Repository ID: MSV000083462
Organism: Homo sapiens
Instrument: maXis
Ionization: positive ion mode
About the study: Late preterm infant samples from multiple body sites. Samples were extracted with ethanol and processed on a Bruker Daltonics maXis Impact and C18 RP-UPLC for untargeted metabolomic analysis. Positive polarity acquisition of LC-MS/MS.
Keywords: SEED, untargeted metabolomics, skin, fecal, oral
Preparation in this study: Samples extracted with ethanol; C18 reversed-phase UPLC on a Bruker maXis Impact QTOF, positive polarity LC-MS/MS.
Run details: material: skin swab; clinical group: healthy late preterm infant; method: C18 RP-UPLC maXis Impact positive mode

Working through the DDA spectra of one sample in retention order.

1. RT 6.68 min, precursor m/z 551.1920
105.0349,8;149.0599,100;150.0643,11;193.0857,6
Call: Composition C30H31O10+; not identified further. Class: Benzene and substituted derivatives.
Peak formulas, by exact mass: m/z 193.0857 C11H13O3+; m/z 149.0599 C9H9O2+; m/z 105.0349 C7H5O+

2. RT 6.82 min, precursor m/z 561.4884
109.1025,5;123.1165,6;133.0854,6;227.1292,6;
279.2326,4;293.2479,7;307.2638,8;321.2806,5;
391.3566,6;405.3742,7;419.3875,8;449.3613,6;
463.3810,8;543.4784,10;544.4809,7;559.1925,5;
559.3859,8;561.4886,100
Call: Composition C36H65O4+; not identified further. Class: Fatty Acyls.
Peak formulas, by exact mass: m/z 561.4886 precursor; m/z 543.4784 C36H63O3+ (H2O lost); m/z 463.3810 C29H51O4+ (C7H14 lost); m/z 449.3613 C28H49O4+ (C8H16 lost); m/z 419.3875 C28H51O2+ (C8H14O2 lost); m/z 405.3742 C27H49O2+ (C9H16O2 lost); m/z 391.3566 C26H47O2+ (C10H18O2 lost); m/z 321.2806 C21H37O2+; m/z 307.2638 C20H35O2+; m/z 293.2479 C19H33O2+; m/z 279.2326 C18H31O2+; m/z 227.1292 C12H19O4+; m/z 123.1165 C9H15+; m/z 109.1025 C8H13+

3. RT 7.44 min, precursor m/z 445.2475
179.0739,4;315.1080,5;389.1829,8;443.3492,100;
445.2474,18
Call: Unassigned.

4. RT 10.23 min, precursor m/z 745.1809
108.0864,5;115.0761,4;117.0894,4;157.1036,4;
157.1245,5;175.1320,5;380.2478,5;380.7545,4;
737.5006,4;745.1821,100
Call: Formula only (level 4): C31H27F3N8O11, [M+H]+.
Peak formulas, by exact mass: m/z 745.1821 precursor; m/z 157.1036 C9H14FO+; m/z 115.0761 C6H11O2+
